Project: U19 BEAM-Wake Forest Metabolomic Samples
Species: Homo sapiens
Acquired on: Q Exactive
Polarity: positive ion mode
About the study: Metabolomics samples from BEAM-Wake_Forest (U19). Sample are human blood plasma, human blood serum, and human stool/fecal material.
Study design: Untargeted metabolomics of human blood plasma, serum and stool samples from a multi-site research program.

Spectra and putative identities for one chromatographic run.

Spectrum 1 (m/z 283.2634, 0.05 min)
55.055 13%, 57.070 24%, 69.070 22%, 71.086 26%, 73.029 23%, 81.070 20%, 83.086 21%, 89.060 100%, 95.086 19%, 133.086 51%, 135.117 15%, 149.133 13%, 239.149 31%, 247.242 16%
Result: The ion is C18H35O2+.
Peak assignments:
  55.055 C4H7+
  57.070 C4H9+
  69.070 C5H9+
  71.086 C5H11+
  73.029 C3H5O2+
  81.070 C6H9+
  83.086 C6H11+
  95.086 C7H11+
  135.117 C10H15+
  149.133 C11H17+
  247.242 C18H31+

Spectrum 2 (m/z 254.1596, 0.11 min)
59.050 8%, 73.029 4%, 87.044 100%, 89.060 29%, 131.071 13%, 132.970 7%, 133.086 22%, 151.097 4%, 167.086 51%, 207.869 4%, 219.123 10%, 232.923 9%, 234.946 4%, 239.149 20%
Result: C10H24NO6+; most likely C10H20O6 as [M+NH4]+. No structure assigned.
Peak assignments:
  59.050 C3H7O+
  73.029 C3H5O2+
  87.044 C4H7O2+
  89.060 C4H9O2+
  131.071 C6H11O3+
  133.086 C6H13O3+
  151.097 C6H15O4+
  219.123 C10H19O5+
Structure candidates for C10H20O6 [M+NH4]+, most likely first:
  O=CCOCCOCCOCCOCCO 0.30
  1,4,7,10,13-pentaoxacyclopentadecan-2-ol, OC1COCCOCCOCCOCCO1 0.07
  methyl 3-[2-[2-(2-hydroxyethoxy)ethoxy]ethoxy]propanoate, COC(=O)CCOCCOCCOCCO 0.03
  other 0.60

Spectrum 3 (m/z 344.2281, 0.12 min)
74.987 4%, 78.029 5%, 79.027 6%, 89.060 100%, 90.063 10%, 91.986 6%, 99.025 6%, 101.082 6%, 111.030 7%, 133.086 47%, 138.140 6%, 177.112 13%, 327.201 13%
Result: [M+NH4]+ of C14H30O8: heptaethylene glycol, OCCOCCOCCOCCOCCOCCOCCO, or an isomer much like it. Class: Organooxygen compounds.
Peak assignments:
  89.060 C4H9O2+
  133.086 C6H13O3+
  177.112 C8H17O4+
  327.201 C14H31O8+
Structure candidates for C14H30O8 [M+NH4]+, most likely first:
  heptaethylene glycol, OCCOCCOCCOCCOCCOCCOCCO 0.46
  other 0.54

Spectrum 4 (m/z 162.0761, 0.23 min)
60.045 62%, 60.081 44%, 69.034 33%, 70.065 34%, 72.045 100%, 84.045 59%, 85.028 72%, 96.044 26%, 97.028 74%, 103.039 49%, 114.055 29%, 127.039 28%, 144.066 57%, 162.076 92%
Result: The ion is C6H12NO4+.
Peak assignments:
  60.045 C2H6NO+
  60.081 C3H10N+
  69.034 C4H5O+
  70.065 C4H8N+
  72.045 C3H6NO+
  84.045 C4H6NO+
  85.028 C4H5O2+
  96.044 C5H6NO+
  97.028 C5H5O2+
  103.039 C4H7O3+
  114.055 C5H8NO2+
  127.039 C6H7O3+
  144.066 C6H10NO3+
  162.076 C6H12NO4+ (precursor)

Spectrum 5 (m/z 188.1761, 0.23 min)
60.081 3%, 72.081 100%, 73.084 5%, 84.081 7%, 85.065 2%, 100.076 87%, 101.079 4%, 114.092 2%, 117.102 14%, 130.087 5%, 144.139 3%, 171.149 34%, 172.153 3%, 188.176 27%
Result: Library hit: N1-Acetylspermidine; C9H21N3O; [M+H]+; CC(=O)NCCCNCCCCN.
Peak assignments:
  72.081 C4H10N+ (*CCCCN)
  84.081 C5H10N+
  100.076 C5H10NO+ (*CCCNC(C)=O)
  114.092 C6H12NO+
  117.102 C5H13N2O+ (*NCCCNC(C)=O)
  171.149 C9H19N2O+
  188.176 C9H22N3O+ (precursor)

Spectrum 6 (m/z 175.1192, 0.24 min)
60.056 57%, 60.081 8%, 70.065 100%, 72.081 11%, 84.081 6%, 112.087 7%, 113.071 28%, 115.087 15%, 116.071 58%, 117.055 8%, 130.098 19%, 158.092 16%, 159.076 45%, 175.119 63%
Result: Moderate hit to Arginine, N=C(N)NCCCC(N)C(=O)O; C6H14N4O2 as [M+H]+. The formula is firmer than the structure.
Peak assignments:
  70.065 C4H8N+
  72.081 C4H10N+
  112.087 C5H10N3+
  113.071 C5H9N2O+
  115.087 C5H11N2O+
  116.071 C5H10NO2+
  130.098 C5H12N3O+
  158.092 C6H12N3O2+
  175.119 C6H15N4O2+ (precursor)

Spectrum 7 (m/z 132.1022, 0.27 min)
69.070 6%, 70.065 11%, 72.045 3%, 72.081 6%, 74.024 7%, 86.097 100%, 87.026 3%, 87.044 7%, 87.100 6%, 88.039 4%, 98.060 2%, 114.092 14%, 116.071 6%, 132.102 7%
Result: C6H14NO2+; most likely C6H13NO2 as [M+H]+. No structure assigned.
Peak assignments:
  69.070 C5H9+
  70.065 C4H8N+
  72.081 C4H10N+
  74.024 C2H4NO2+
  86.097 C5H12N+
  87.044 C4H7O2+
  88.039 C3H6NO2+
  114.092 C6H12NO+
  116.071 C5H10NO2+
  132.102 C6H14NO2+ (precursor)
Structure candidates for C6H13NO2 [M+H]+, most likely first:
  Leucine, CC(C)CC(N)C(=O)O 0.23
  Isoleucine, CCC(C)C(N)C(=O)O 0.04
  other 0.73

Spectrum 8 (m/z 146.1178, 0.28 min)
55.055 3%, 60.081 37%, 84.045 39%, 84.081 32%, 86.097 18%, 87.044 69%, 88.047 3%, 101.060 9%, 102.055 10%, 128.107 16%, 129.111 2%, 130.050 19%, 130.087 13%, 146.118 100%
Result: The ion is C7H16NO2+.
Peak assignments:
  60.081 C3H10N+
  84.045 C4H6NO+
  84.081 C5H10N+
  86.097 C5H12N+
  87.044 C4H7O2+
  101.060 C5H9O2+
  102.055 C4H8NO2+
  128.107 C7H14NO+
  130.087 C6H12NO2+
  146.118 C7H16NO2+ (precursor)

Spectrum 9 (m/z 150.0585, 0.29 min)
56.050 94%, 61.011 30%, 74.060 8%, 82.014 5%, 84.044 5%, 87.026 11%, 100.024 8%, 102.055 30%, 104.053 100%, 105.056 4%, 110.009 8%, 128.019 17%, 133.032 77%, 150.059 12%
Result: Neutral formula C5H11NO2S ([M+H]+); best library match Methionine, SMILES C(CC(N)C(=O)O)SC.
Peak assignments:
  56.050 C3H6N+
  61.011 C2H5S+
  74.060 C3H8NO+
  84.044 C4H6NO+
  87.026 C4H7S+
  102.055 C4H8NO2+
  104.053 C4H10NS+
  133.032 C5H9O2S+
  150.059 C5H12NO2S+ (precursor)

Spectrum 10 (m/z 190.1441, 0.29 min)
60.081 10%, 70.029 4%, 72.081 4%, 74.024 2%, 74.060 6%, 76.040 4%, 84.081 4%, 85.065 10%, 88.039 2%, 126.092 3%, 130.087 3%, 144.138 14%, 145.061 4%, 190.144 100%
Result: The ion is C9H20NO3+.
Peak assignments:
  60.081 C3H10N+
  70.029 C3H4NO+
  72.081 C4H10N+
  74.024 C2H4NO2+
  74.060 C3H8NO+
  76.040 C2H6NO2+
  84.081 C5H10N+
  85.065 C5H9O+
  88.039 C3H6NO2+
  126.092 C7H12NO+
  130.087 C6H12NO2+
  144.138 C8H18NO+
  190.144 C9H20NO3+ (precursor)

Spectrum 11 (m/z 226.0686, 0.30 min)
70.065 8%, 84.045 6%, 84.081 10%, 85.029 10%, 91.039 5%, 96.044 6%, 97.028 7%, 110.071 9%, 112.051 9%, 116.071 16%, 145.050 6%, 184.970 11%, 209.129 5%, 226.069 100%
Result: The ion is C8H13NNaO5+. Another ion of the same compound would help confirm this.
Peak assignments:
  70.065 C4H8N+
  84.045 C4H6NO+
  84.081 C5H10N+
  85.029 C4H5O2+
  91.039 C3H7O3+
  96.044 C5H6NO+
  97.028 C5H5O2+
  116.071 C5H10NO2+
  145.050 C6H9O4+
  226.069 C8H13NNaO5+ (precursor)

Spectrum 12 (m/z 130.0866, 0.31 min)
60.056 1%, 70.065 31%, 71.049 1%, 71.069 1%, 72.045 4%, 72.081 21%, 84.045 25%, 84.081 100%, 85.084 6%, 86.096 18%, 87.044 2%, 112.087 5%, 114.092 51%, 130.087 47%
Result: The ion is C6H12NO2+. Possibly formed in the source.
Peak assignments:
  70.065 C4H8N+
  72.045 C3H6NO+
  72.081 C4H10N+
  84.045 C4H6NO+
  84.081 C5H10N+
  86.096 C5H12N+
  130.087 C6H12NO2+ (precursor)

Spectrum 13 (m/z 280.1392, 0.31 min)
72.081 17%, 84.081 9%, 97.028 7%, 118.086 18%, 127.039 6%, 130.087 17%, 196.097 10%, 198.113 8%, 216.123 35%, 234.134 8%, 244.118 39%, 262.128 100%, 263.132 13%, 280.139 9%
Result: C11H22NO7+; most likely C11H21NO7 as [M+H]+. No structure assigned.
Peak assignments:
  72.081 C4H10N+
  84.081 C5H10N+
  97.028 C5H5O2+
  118.086 C5H12NO2+
  127.039 C6H7O3+
  130.087 C6H12NO2+
  196.097 C10H14NO3+
  198.113 C10H16NO3+
  216.123 C10H18NO4+
  234.134 C10H20NO5+
  244.118 C11H18NO5+
  262.128 C11H20NO6+
  280.139 C11H22NO7+ (precursor)
Structure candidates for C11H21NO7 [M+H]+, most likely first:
  N-(1-Deoxy-1-fructosyl)valine, CC(C)C(NCC1(O)OC(CO)C(O)C1O)C(=O)O 0.16
  CC(C)C(NCC(=O)C(O)C(O)C(O)CO)C(=O)O 0.08
  N-(1-deoxy-fructopyranos-1-yl)-valine betaine, CC(C)C(NCC1(O)OCC(O)C(O)C1O)C(=O)O 0.07
  other 0.69

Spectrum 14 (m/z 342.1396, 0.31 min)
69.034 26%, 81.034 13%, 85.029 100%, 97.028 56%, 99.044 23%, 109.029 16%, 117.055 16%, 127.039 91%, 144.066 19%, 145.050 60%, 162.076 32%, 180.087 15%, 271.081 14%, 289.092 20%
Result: The ion is C12H24NO10+.
Peak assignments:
  69.034 C4H5O+
  81.034 C5H5O+
  85.029 C4H5O2+
  97.028 C5H5O2+
  99.044 C5H7O2+
  109.029 C6H5O2+
  117.055 C5H9O3+
  127.039 C6H7O3+
  145.050 C6H9O4+
  162.076 C6H12NO4+
  180.087 C6H14NO5+
  271.081 C12H15O7+
  289.092 C12H17O8+

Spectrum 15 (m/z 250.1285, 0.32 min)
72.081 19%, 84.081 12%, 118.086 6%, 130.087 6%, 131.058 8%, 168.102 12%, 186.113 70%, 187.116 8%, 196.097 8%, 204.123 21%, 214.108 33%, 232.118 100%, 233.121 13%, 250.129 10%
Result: C10H20NO6+; most likely C10H19NO6 as [M+H]+. No structure assigned.
Peak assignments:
  72.081 C4H10N+
  84.081 C5H10N+
  118.086 C5H12NO2+
  130.087 C6H12NO2+
  168.102 C9H14NO2+
  186.113 C9H16NO3+
  196.097 C10H14NO3+
  204.123 C9H18NO4+
  214.108 C10H16NO4+
  232.118 C10H18NO5+
  250.129 C10H20NO6+ (precursor)
Structure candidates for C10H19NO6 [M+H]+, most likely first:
  CC(C)C(NCC1(O)OCC(O)C1O)C(=O)O (in silico) 0.14
  CC(C)C(NCC(=O)C(O)C(O)CO)C(=O)O 0.13
  O=C(O)CCCCNCC1(O)OCC(O)C1O 0.04
  other 0.69

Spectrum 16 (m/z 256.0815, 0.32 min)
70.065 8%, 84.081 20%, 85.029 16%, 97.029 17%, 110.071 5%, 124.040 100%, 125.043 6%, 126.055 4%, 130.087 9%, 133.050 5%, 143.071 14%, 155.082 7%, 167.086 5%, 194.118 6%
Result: The ion is C11H14NO6+.
Peak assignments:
  70.065 C4H8N+
  84.081 C5H10N+
  85.029 C4H5O2+
  97.029 C5H5O2+
  124.040 C6H6NO2+
  126.055 C6H8NO2+
  133.050 C5H9O4+
  143.071 C7H11O3+
Structure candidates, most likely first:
  ribosylnicotinic acid, O=C([O-])c1ccc[n+](C2OC(CO)C(O)C2O)c1 as [M]+ 0.30
  O=C([O-])c1ccc[n+](C2OCC(O)C(O)C2O)c1 as [M+H]+ 0.04
  other 0.66

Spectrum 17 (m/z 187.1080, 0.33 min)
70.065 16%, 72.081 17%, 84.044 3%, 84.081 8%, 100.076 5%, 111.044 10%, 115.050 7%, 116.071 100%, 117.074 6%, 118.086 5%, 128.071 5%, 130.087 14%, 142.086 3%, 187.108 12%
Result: The ion is C8H15N2O3+.
Peak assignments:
  70.065 C4H8N+
  72.081 C4H10N+
  84.081 C5H10N+
  100.076 C5H10NO+
  111.044 C6H7O2+
  115.050 C4H7N2O2+
  116.071 C5H10NO2+
  118.086 C5H12NO2+
  128.071 C6H10NO2+
  130.087 C6H12NO2+
  187.108 C8H15N2O3+ (precursor)

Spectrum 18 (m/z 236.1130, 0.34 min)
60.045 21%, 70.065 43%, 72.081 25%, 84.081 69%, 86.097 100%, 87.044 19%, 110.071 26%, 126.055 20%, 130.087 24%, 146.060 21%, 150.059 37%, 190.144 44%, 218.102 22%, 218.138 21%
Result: C9H18NO6+; most likely C9H17NO6 as [M+H]+. No structure assigned.
Peak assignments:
  60.045 C2H6NO+
  70.065 C4H8N+
  72.081 C4H10N+
  84.081 C5H10N+
  86.097 C5H12N+
  87.044 C4H7O2+
  126.055 C6H8NO2+
  130.087 C6H12NO2+
  146.060 C9H8NO+
  218.102 C9H16NO5+
Structure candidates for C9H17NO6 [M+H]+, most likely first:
  N-[3,4,5-trihydroxy-6-(hydroxymethyl)oxan-2-yl]propanamide, CCC(=O)NC1OC(CO)C(O)C(O)C1O 0.08
  CCC(=O)NC1C(O)OC(CO)C(O)C1O 0.07
  other 0.85

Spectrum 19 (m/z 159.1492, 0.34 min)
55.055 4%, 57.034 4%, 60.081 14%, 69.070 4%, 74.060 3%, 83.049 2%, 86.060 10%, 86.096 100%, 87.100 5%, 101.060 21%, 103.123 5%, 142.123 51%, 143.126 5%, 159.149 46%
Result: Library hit: C3:0 Cadaverine; C8H18N2O; [M+H]+; CCC(=O)NCCCCCN.
Peak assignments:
  55.055 C4H7+
  57.034 C3H5O+
  60.081 C3H10N+
  69.070 C5H9+
  74.060 C3H8NO+
  83.049 C5H7O+
  86.060 C4H8NO+ (*CNC(=O)CC)
  86.096 C5H12N+ (*CCCCCN)
  103.123 C5H15N2+ (*NCCCCCN)
  142.123 C8H16NO+
  159.149 C8H19N2O+ (precursor)

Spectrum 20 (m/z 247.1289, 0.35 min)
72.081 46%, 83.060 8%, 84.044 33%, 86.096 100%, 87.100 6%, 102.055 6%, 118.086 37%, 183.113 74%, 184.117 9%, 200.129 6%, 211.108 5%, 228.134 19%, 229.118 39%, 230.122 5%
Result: C10H19N2O5+; most likely C10H18N2O5 as [M+H]+. No structure assigned.
Peak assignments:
  72.081 C4H10N+
  83.060 C4H7N2+
  84.044 C4H6NO+
  86.096 C5H12N+
  102.055 C4H8NO2+
  118.086 C5H12NO2+
  183.113 C9H15N2O2+
  211.108 C10H15N2O3+
  229.118 C10H17N2O4+
Structure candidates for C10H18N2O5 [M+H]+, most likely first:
  H-glu-val-oh, CC(C)C(NC(=O)C(N)CCC(=O)O)C(=O)O 0.49
  gamma-glutamylvaline, CC(C)C(NC(=O)CCC(N)C(=O)O)C(=O)O 0.09
  other 0.42

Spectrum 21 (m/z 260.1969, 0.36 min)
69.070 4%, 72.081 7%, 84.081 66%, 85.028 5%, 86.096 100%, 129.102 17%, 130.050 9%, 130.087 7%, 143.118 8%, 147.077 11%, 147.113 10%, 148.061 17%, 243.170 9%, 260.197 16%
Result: C12H26N3O3+; most likely C12H25N3O3 as [M+H]+. No structure assigned.
Peak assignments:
  72.081 C4H10N+
  84.081 C5H10N+
  85.028 C4H5O2+
  86.096 C5H12N+
  129.102 C6H13N2O+
  130.050 C5H8NO3+
  130.087 C6H12NO2+
  143.118 C7H15N2O+
  147.077 C5H11N2O3+
  147.113 C6H15N2O2+
  243.170 C12H23N2O3+
  260.197 C12H26N3O3+ (precursor)
Structure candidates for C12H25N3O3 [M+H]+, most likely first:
  isoleucyl-lysine, CCC(C)C(N)C(=O)NC(CCCCN)C(=O)O 0.17
  leucyllysine, CC(C)CC(N)C(=O)NC(CCCCN)C(=O)O 0.10
  H-Lys-Leu-OH, CC(C)CC(NC(=O)C(N)CCCCN)C(=O)O 0.04
  Lysyl-Isoleucine, CCC(C)C(NC(=O)C(N)CCCCN)C(=O)O 0.04
  other 0.65

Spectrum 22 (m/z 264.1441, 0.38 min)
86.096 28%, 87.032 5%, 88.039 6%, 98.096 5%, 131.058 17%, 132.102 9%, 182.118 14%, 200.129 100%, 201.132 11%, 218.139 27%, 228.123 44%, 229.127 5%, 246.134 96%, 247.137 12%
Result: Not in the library, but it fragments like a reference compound (CC(C)CC(NC(C=O)C(O)C(O)C(O)CO)C(=O)O) offset by -30.0106 = -CH2O. Likely C11H21NO6, observed as [M+H]+. The link is tentative.
Peak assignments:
  86.096 C5H12N+
  88.039 C3H6NO2+
  98.096 C6H12N+
  132.102 C6H14NO2+
  182.118 C10H16NO2+
  200.129 C10H18NO3+
  218.139 C10H20NO4+
  228.123 C11H18NO4+
  246.134 C11H20NO5+

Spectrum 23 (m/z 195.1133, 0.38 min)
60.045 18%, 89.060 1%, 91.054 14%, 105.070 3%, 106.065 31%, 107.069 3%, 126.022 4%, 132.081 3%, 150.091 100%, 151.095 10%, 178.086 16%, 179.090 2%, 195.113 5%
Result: The ion is C10H15N2O2+.
Peak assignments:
  60.045 C2H6NO+
  91.054 C7H7+
  106.065 C7H8N+
  150.091 C9H12NO+
  178.086 C10H12NO2+
  195.113 C10H15N2O2+ (precursor)

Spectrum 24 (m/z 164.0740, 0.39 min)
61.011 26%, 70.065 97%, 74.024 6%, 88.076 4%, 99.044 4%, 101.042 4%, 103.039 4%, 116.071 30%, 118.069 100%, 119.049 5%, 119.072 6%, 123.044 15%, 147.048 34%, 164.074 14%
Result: The ion is C6H14NO2S+.
Peak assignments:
  61.011 C2H5S+
  70.065 C4H8N+
  74.024 C2H4NO2+
  88.076 C4H10NO+
  99.044 C5H7O2+
  101.042 C5H9S+
  116.071 C5H10NO2+
  118.069 C5H12NS+
  147.048 C6H11O2S+
  164.074 C6H14NO2S+ (precursor)

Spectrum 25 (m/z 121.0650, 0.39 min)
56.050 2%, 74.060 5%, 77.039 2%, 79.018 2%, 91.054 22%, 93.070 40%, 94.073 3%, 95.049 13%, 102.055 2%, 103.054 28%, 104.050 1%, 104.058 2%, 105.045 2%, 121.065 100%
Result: The ion is C8H9O+.
Peak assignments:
  77.039 C6H5+
  79.018 C5H3O+
  91.054 C7H7+
  93.070 C7H9+
  95.049 C6H7O+
  103.054 C8H7+
  121.065 C8H9O+ (precursor)

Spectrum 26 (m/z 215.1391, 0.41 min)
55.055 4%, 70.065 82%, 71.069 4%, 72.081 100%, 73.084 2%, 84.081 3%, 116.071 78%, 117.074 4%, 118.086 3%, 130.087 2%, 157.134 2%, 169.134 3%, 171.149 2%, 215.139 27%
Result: Putatively Valylproline (C10H18N2O3, [M+H]+): C(=O)(O)C1CCCN1C(=O)C(N)C(C)C.
Peak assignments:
  55.055 C4H7+
  70.065 C4H8N+ pyrrolinium (proline/pyrrolidine immonium)
  72.081 C4H10N+ valine immonium
  84.081 C5H10N+
  116.071 C5H10NO2+ (*N1CCCC1C(=O)O)
  118.086 C5H12NO2+
  130.087 C6H12NO2+
  215.139 C10H19N2O3+ (precursor)

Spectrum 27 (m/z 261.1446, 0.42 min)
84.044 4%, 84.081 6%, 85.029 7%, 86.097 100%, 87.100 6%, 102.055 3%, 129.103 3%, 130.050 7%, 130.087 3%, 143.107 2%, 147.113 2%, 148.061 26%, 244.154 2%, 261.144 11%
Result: Neutral formula C11H20N2O5 ([M+H]+); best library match Leu-Glu, SMILES O=C(O)C(CCC(=O)O)NC(=O)C(N)CC(C)C. A positional isomer or stereoisomer could give the same spectrum.
Peak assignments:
  84.044 C4H6NO+
  84.081 C5H10N+
  85.029 C4H5O2+
  86.097 C5H12N+
  102.055 C4H8NO2+
  129.103 C6H13N2O+
  130.050 C5H8NO3+
  130.087 C6H12NO2+
  147.113 C6H15N2O2+
  148.061 C5H10NO4+
  261.144 C11H21N2O5+ (precursor)

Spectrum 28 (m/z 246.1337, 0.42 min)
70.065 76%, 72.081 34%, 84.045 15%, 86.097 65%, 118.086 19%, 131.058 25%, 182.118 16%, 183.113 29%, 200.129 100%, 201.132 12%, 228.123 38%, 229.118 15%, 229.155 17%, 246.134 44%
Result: The ion is C11H20NO5+. Class: Carboxylic acids and derivatives.
Peak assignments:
  70.065 C4H8N+
  72.081 C4H10N+
  84.045 C4H6NO+
  86.097 C5H12N+
  118.086 C5H12NO2+
  182.118 C10H16NO2+
  200.129 C10H18NO3+
  228.123 C11H18NO4+
  246.134 C11H20NO5+ (precursor)

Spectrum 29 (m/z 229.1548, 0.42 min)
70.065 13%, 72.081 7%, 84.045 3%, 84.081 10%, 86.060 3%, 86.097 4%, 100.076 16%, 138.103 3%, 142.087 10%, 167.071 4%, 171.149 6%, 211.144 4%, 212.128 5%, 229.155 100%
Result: The ion is C11H21N2O3+.
Peak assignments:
  70.065 C4H8N+
  72.081 C4H10N+
  84.045 C4H6NO+
  84.081 C5H10N+
  86.060 C4H8NO+
  86.097 C5H12N+
  100.076 C5H10NO+
  142.087 C7H12NO2+
  171.149 C9H19N2O+
  211.144 C11H19N2O2+
  212.128 C11H18NO3+
  229.155 C11H21N2O3+ (precursor)

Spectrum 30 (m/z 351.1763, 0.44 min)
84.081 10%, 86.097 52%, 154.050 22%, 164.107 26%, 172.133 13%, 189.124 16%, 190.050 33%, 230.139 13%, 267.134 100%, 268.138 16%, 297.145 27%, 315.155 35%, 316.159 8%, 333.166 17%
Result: C14H27N2O8+; most likely C14H26N2O8 as [M+H]+. No structure assigned.
Peak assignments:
  84.081 C5H10N+
  86.097 C5H12N+
  154.050 C7H8NO3+
  164.107 C10H14NO+
  172.133 C9H18NO2+
  189.124 C8H17N2O3+
  190.050 C10H8NO3+
  230.139 C11H20NO4+
  267.134 C13H19N2O4+
  297.145 C14H21N2O5+
  315.155 C14H23N2O6+
  333.166 C14H25N2O7+
Structure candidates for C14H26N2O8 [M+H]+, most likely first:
  CC(C)CC(NCC(=O)C(O)C(O)C(O)CO)C(=O)NCC(=O)O (in silico) 0.10
  CC(C)CC(NC(C=O)C(O)C(O)C(O)CO)C(=O)NCC(=O)O (in silico) 0.03
  other 0.87
